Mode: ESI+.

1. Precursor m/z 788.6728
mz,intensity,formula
184.0731,999,
601.5183,617,C39H69O4+
491.4088,526,C31H55O4+
489.3929,384,C31H53O4+
95.0851,267,C7H11+
135.1167,212,C10H15+
109.1009,188,C8H13+
121.1009,172,C9H13+
263.2365,152,C18H31O+
547.4717,149,C35H63O4+
123.1167,136,C9H15+
185.0767,130,
265.2522,112,C18H33O+
107.0853,98,C8H11+
337.2735,95,C21H37O3+
149.1323,88,C11H17+
163.1480,85,C12H19+
575.5034,82,C37H67O4+
97.1008,79,C7H13+
93.0695,77,C7H9+
573.4867,76,C37H65O4+
493.4237,76,C31H57O4+
ID: triacylglycerol; TG 46:4; C49H86O6; [M+NH4]+. Retention time: 25.6 min.

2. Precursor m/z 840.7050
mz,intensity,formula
599.5031,999,C39H67O4+
543.4404,715,C35H59O4+
337.2732,503,C21H37O3+
545.4563,356,C35H61O4+
95.0852,330,C7H11+
123.1167,266,C9H15+
263.2366,256,C18H31O+
121.1010,241,C9H13+
109.1009,238,C8H13+
189.1637,230,C14H21+
133.1011,188,C10H13+
107.0853,182,C8H11+
135.1168,178,C10H15+
119.0854,171,C9H11+
161.1322,162,C12H17+
547.4719,160,C35H63O4+
595.4724,144,C39H63O4+
147.1169,136,C11H15+
93.0695,134,C7H9+
149.1323,119,C11H17+
163.1479,110,C12H19+
597.4872,104,C39H65O4+
ID: [M+NH4]+ of TG 50:6, C53H90O6 (rule-based lipid annotation). Retention time: 25.7 min.

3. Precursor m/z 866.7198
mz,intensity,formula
571.4709,999,C37H63O4+
569.4554,909,C37H61O4+
95.0851,584,C7H11+
121.1009,540,C9H13+
597.4875,447,C39H65O4+
135.1167,418,C10H15+
93.0695,376,C7H9+
109.1009,359,C8H13+
573.4871,357,C37H65O4+
133.1011,310,C10H13+
107.0853,310,C8H11+
337.2732,308,C21H37O3+
161.1323,300,C12H17+
599.5031,290,C39H67O4+
123.1166,282,C9H15+
595.4708,281,C39H63O4+
163.1479,270,C12H19+
263.2364,239,C18H31O+
119.0853,237,C9H11+
147.1166,227,C11H15+
149.1323,227,C11H17+
91.0538,214,C7H7+
ID: Level 3: TG 52:7 | C55H92O6 | [M+NH4]+. Retention time: 25.8 min.

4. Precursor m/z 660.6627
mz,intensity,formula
264.2682,999,C18H34N+
292.2992,582,C20H38N+
282.2786,187,C18H36NO+
252.2681,122,C17H34N+
310.3098,105,C20H40NO+
280.2994,63,C19H38N+
ID: Cer 44:1;O2, C44H87NO3, [M+H-H2O]+; ceramide by its class-specific fragments. Retention time: 25.9 min.

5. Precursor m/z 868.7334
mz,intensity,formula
571.4715,999,C37H63O4+
573.4875,596,C37H65O4+
572.4753,534,
597.4875,485,C39H65O4+
95.0852,353,C7H11+
574.4906,314,
599.5034,280,C39H67O4+
121.1010,279,C9H13+
598.4905,259,
135.1168,256,C10H15+
109.1010,242,C8H13+
263.2367,213,C18H31O+
123.1167,203,C9H15+
261.2211,198,C18H29O+
600.5063,161,
149.1324,157,C11H17+
93.0696,156,C7H9+
107.0853,154,C8H11+
237.2212,140,C16H29O+
133.1011,129,C10H13+
161.1323,125,C12H17+
147.1168,116,C11H15+
ID: [M+NH4]+ of TG 52:6, C55H94O6 (rule-based lipid annotation). Retention time: 26.1 min.

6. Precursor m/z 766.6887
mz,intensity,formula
467.4089,999,C29H55O4+
493.4244,990,C31H57O4+
521.4553,598,C33H61O4+
577.5184,546,C37H69O4+
549.4872,541,C35H65O4+
95.0851,304,C7H11+
495.4398,292,C31H59O4+
109.1009,198,C8H13+
265.2523,159,C18H33O+
155.1428,144,C10H19O+
123.1166,111,C9H15+
523.4717,107,C33H63O4+
183.1740,101,C12H23O+
239.2365,98,C16H31O+
97.1008,97,C7H13+
211.2055,94,C14H27O+
121.1009,91,C9H13+
137.1322,86,C10H17+
135.1166,86,C10H15+
111.1166,70,C8H15+
247.2419,56,C18H31+
237.2209,47,C16H29O+
ID: [M+NH4]+ of TG 44:1, C47H88O6 (rule-based lipid annotation). Retention time: 26.4 min.

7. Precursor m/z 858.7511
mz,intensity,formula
841.7040,999,
561.4896,661,
599.5056,527,
563.5240,73,
559.4896,73,C33H67O6+
585.5046,71,
823.6954,69,
575.4987,52,
587.4885,44,
573.5032,43,
ID: [M+NH4]+ of TG 51:4, C54H96O6 (rule-based lipid annotation). Retention time: 26.8 min.

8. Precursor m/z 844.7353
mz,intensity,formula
571.4709,999,C37H63O4+
523.4713,948,C33H63O4+
547.4714,786,C35H63O4+
95.0851,584,C7H11+
313.2731,520,C19H37O3+
549.4873,479,C35H65O4+
575.5021,474,C37H67O4+
599.5029,462,C39H67O4+
109.1009,418,C8H13+
551.5026,405,C35H67O4+
577.5182,370,C37H69O4+
121.1008,293,C9H13+
285.2420,281,C17H33O3+
545.4553,280,C35H61O4+
123.1166,278,C9H15+
133.1010,250,C10H13+
573.4873,241,C37H65O4+
239.2365,237,C16H31O+
135.1166,221,C10H15+
119.0852,221,C9H11+
203.1790,213,C15H23+
161.1322,211,C12H17+
ID: triacylglycerol; TG 50:4; C53H94O6; [M+NH4]+. Retention time: 26.8 min.

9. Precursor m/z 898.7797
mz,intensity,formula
601.5182,999,C39H69O4+
599.5029,517,C39H67O4+
263.2365,160,C18H31O+
95.0851,149,C7H11+
109.1009,107,C8H13+
265.2522,90,C18H33O+
121.1009,85,C9H13+
123.1167,84,C9H15+
135.1167,79,C10H15+
149.1323,60,C11H17+
245.2260,50,C18H29+
337.2733,48,C21H37O3+
137.1323,42,C10H17+
163.1479,41,C12H19+
ID: [M+NH4]+ of TG 54:5, C57H100O6 (rule-based lipid annotation). Sum composition; the individual chains are not resolved. Retention time: 27.1 min.

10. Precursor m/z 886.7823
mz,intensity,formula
589.5183,999,C38H69O4+
587.5034,352,C38H67O4+
599.5031,338,C39H67O4+
601.5186,315,C39H69O4+
95.0852,194,C7H11+
263.2367,147,C18H31O+
109.1010,137,C8H13+
123.1166,99,C9H15+
121.1010,90,C9H13+
135.1168,89,C10H15+
265.2523,64,C18H33O+
149.1324,61,C11H17+
97.1008,60,C7H13+
137.1324,56,C10H17+
251.2366,47,C17H31O+
590.5212,47,
245.2261,46,C18H29+
163.1479,43,C12H19+
93.0696,42,C7H9+
107.0852,41,C8H11+
161.1322,41,C12H17+
ID: [M+NH4]+ of TG 53:4, C56H100O6 (rule-based lipid annotation). Retention time: 27.3 min.

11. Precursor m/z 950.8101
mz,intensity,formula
653.5503,999,C43H73O4+
601.5190,937,C39H69O4+
651.5345,806,C43H71O4+
95.0852,650,C7H11+
121.1010,435,C9H13+
575.5031,432,C37H67O4+
109.1010,416,C8H13+
135.1167,353,C10H15+
677.5501,342,C45H73O4+
133.1011,325,C10H13+
119.0853,323,C9H11+
93.0695,292,C7H9+
91.0539,289,C7H7+
105.0696,270,C8H9+
123.1168,254,C9H15+
265.2523,248,C18H33O+
203.1793,247,C15H23+
131.0854,245,C10H11+
107.0853,241,C8H11+
263.2367,233,C18H31O+
147.1168,217,C11H15+
315.2679,208,C22H35O+
ID: [M+NH4]+ of TG 58:7, C61H104O6 (rule-based lipid annotation). Retention time: 27.3 min.

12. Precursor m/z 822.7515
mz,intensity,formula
549.4875,999,C35H65O4+
523.4716,822,C33H63O4+
577.5187,694,C37H69O4+
95.0852,151,C7H11+
551.5029,129,C35H67O4+
265.2523,110,C18H33O+
109.1009,109,C8H13+
211.2055,99,C14H27O+
239.2366,89,C16H31O+
123.1167,77,C9H15+
97.1007,58,C7H13+
135.1168,49,C10H15+
137.1324,46,C10H17+
111.1166,46,C8H15+
ID: [M+NH4]+ of TG 48:1, C51H96O6 (rule-based lipid annotation). Retention time: 27.4 min.

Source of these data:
Sample origin: Homo sapiens
Mass spectrometer: LTQ Velos ETD
Study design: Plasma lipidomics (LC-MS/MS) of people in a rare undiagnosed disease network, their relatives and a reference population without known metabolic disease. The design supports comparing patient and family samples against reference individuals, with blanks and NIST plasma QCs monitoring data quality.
Method: LC-MS/MS lipidomics positive mode
Material: blood plasma
Clinical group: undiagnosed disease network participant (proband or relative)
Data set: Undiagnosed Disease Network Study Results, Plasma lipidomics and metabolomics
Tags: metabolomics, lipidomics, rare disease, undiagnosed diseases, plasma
